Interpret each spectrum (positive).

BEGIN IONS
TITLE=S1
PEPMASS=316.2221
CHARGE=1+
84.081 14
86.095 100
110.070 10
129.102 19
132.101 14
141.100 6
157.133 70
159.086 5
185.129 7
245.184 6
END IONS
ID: Ion C15H30N3O4+, likely [M+H]+ of C15H29N3O4; structure open. (p = 0.96). Eluted at 3.0 min.
Possible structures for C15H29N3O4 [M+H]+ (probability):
- 8% Ala-Ile-Ile, CCC(C)C(NC(=O)C(NC(=O)C(C)N)C(C)CC)C(=O)O
- 6% Ala-Ile-Leu, CCC(C)C(NC(=O)C(C)N)C(=O)NC(CC(C)C)C(=O)O
- 5% Ala-Leu-Ile, CCC(C)C(NC(=O)C(CC(C)C)NC(=O)C(C)N)C(=O)O
- 3% Ala-Leu-Leu, CC(C)CC(NC(=O)C(CC(C)C)NC(=O)C(C)N)C(=O)O
- 78% none of these
Peak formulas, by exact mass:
- 245.184 = C12H25N2O3+ (loss of C3H5NO)
- 185.129 = C9H17N2O2+
- 157.133 = C8H17N2O+
- 132.101 = C6H14NO2+
- 129.102 = C6H13N2O+
- 110.070 = C5H8N3+
- 86.095 = C5H12N+
- 84.081 = C5H10N+

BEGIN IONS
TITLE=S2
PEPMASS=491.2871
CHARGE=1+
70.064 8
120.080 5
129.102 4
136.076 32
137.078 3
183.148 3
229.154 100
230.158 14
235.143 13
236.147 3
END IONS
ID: Composition C25H39N4O6+; not identified further. (p = 0.99). Eluted at 3.1 min.
Peak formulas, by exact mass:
- 235.143 = C13H19N2O2+
- 229.154 = C11H21N2O3+
- 136.076 = C8H10NO+
- 129.102 = C6H13N2O+
- 120.080 = C8H10N+
- 70.064 = C4H8N+

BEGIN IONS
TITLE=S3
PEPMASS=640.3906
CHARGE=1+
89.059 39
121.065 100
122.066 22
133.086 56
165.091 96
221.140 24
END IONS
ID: Composition C30H58NO13+; not identified further. Likely class: Phenol ethers. (p = 0.97). Eluted at 4.6 min.
Peak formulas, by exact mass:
- 165.091 = C10H13O2+
- 133.086 = C6H13O3+
- 121.065 = C8H9O+
- 89.059 = C4H9O2+

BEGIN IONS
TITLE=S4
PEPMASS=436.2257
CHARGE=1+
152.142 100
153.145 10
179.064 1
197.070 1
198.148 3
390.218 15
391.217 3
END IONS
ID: C23H34NO5P, seen as [M+H]+; assigned to Fosinoprilat, O=C(O)C1CC(C2CCCCC2)CN1C(=O)CP(=O)(O)CCCCc1ccccc1. Likely class: Carboxylic acids and derivatives. (p = 0.93). Eluted at 5.3 min.
Possible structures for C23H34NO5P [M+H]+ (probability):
- 93% Fosinoprilat, O=C(O)C1CC(C2CCCCC2)CN1C(=O)CP(=O)(O)CCCCc1ccccc1
- 7% none of these
Peak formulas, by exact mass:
- 390.218 = C22H33NO3P+ (loss of CH2O2)
- 152.142 = C10H18N+

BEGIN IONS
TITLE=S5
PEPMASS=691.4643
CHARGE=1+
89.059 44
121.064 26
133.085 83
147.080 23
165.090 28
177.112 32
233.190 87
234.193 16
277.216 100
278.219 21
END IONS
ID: Composition C36H67O12+; not identified further. (p = 0.92). Eluted at 6.5 min.
Peak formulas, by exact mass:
- 277.216 = C18H29O2+
- 233.190 = C16H25O+
- 177.112 = C8H17O4+
- 165.090 = C10H13O2+
- 147.080 = C10H11O+
- 133.085 = C6H13O3+
- 121.064 = C8H9O+
- 89.059 = C4H9O2+

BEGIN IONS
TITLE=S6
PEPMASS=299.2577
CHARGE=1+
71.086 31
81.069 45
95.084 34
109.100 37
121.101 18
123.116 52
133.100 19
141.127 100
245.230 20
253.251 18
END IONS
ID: Composition C18H35O3+; not identified further. Likely class: Fatty Acyls. (p = 1.00). Eluted at 7.1 min.
Peak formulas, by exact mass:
- 253.251 = C17H33O+ (loss of CH2O2)
- 141.127 = C9H17O+
- 133.100 = C10H13+
- 123.116 = C9H15+
- 121.101 = C9H13+
- 109.100 = C8H13+
- 95.084 = C7H11+
- 81.069 = C6H9+
- 71.086 = C5H11+

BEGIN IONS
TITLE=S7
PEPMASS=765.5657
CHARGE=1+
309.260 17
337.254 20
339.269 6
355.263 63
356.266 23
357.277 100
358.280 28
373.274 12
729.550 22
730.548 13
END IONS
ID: Composition C48H77O7+; not identified further. Likely class: Steroids and steroid derivatives. (p = 0.91). Eluted at 8.4 min.
Possible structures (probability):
- 14% CC(CCC(=O)O)C1CCC2C3C(O)CC4CC(OC(=O)CCC(C)C5CCC6C7C(O)CC8CC(O)CCC8(C)C7CC(O)C56C)CCC4(C)C3CCC12C as [M+H-H2O]+
- 8% CC(CCC(=O)OC1CCC2(C)C(C1)CC(O)C1C2CCC2(C)C(C(C)CCC(=O)O)CCC12)C1CCC2C3C(O)CC4CC(=O)CCC4(C)C3CCC12C as [M+H]+ (in silico)
- 6% CC(CCC(=O)OC1CCC2(C)C(C1)CC(O)C1C2CC(O)C2(C)C(C(C)CCC(=O)O)CCC12)C1CCC2C3C(O)CC4CC(O)CCC4(C)C3CCC12C as [M+H-H2O]+
- 72% none of these
Peak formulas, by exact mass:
- 373.274 = C24H37O3+
- 357.277 = C24H37O2+
- 355.263 = C24H35O2+
- 339.269 = C24H35O+

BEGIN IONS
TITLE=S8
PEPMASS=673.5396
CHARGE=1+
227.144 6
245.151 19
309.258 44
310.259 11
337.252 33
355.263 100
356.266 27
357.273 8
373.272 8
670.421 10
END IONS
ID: Ion C42H73O6+, likely [M+H]+ of C42H72O6; structure open. Likely class: Steroids and steroid derivatives. (p = 0.95). Eluted at 9.3 min.
Possible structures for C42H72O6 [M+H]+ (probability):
- 9% CCCCCCC(O)CCCCCCCCCCC(=O)OC1CCC2(C)C(CCC3C2CC(=O)C2(C)C(C(C)CCC(=O)O)CCC32)C1 (in silico)
- 7% CCCCCCCCC=CCCCCCCCC(=O)OC1CCC2(C)C(C1)CC(O)C1C2CC(O)C2(C)C(C(C)CCC(=O)O)CCC12
- 84% none of these
Peak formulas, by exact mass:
- 373.272 = C24H37O3+
- 355.263 = C24H35O2+
- 337.252 = C24H33O+
- 309.258 = C23H33+
- 245.151 = C16H21O2+
- 227.144 = C16H19O+

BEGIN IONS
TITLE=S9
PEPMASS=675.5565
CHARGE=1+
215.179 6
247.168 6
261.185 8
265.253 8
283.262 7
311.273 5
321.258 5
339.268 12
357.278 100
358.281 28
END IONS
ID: Composition C42H75O6+; not identified further. Likely class: Steroids and steroid derivatives. (p = 0.90). Eluted at 9.5 min.
Peak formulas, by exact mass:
- 357.278 = C24H37O2+
- 339.268 = C24H35O+
- 321.258 = C24H33+
- 311.273 = C23H35+
- 283.262 = C18H35O2+
- 265.253 = C18H33O+
- 261.185 = C17H25O2+
- 247.168 = C16H23O2+
- 215.179 = C16H23+

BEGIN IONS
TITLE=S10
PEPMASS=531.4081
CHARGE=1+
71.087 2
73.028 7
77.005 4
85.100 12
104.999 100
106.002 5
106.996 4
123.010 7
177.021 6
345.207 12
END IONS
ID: Ion C30H59O5S+, likely [M+H]+ of C30H58O5S; structure open. Likely class: Carboxylic acids and derivatives. (p = 1.00). Eluted at 9.8 min.
Possible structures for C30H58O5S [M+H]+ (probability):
- 44% Didodecyl 3,3'-sulphinylbispropionate, CCCCCCCCCCCCOC(=O)CC[S+]([O-])CCC(=O)OCCCCCCCCCCCC
- 4% CCCCCCCCCCCCOC(=O)CCSCCC(=O)OCCCCCCC(O)CCCCC
- 3% CCCCCCCCCCCCOC(=O)CCSCC(O)C(=O)OCCCCCCCCCCCC
- 3% CCCCCCCCCCCCOC(=O)CCSCCC(=O)OCCCCCCCCCCCCO (in silico)
- 46% none of these
Peak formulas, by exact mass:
- 345.207 = C18H33O4S+
- 177.021 = C6H9O4S+
- 123.010 = C3H7O3S+
- 104.999 = C3H5O2S+
- 85.100 = C6H13+
- 77.005 = C2H5OS+
- 73.028 = C3H5O2+

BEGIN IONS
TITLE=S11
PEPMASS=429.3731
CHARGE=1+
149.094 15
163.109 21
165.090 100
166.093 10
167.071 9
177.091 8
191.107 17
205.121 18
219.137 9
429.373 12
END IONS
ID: Composition C29H49O2+; not identified further. (p = 0.99). Eluted at 9.9 min.
Possible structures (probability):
- 12% Cc1c(C)c2c(c(C)c1O)C=CC(C)(CCCC(C)CCCC(C)CCCC(C)C)O2 as [M+H]+
- 9% Tocopherylquinone, CC1=C(C)C(=O)C(CCC(C)(O)CCCC(C)CCCC(C)CCCC(C)C)=C(C)C1=O as [M+H-H2O]+
- 4% Cc1c(C)c2c(c(C)c1O)CCC(C)(CCCC(C)CCCC(C)CCCC(C)(C)O)O2 as [M+H-H2O]+
- 3% 13-hydroxy-alpha-tocopherol, Cc1c(C)c2c(c(C)c1O)CCC(C)(CCCC(C)CCCC(C)CCCC(C)CO)O2 as [M+H-H2O]+
- 72% none of these
Peak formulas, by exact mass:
- 429.373 = C29H49O2+ (precursor)
- 219.137 = C14H19O2+
- 205.121 = C13H17O2+
- 191.107 = C12H15O2+
- 177.091 = C11H13O2+
- 165.090 = C10H13O2+
- 149.094 = C10H13O+

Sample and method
Source: Homo sapiens
MS platform: maXis
Study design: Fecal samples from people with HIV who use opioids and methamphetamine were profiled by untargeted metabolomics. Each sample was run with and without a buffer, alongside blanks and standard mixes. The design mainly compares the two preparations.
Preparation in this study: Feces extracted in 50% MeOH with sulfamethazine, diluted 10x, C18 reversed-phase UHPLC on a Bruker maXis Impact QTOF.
Material: feces
Extract: 50% methanol
Treatment: with buffer
Method: C18 RP-UHPLC, Bruker maXis Impact
Clinical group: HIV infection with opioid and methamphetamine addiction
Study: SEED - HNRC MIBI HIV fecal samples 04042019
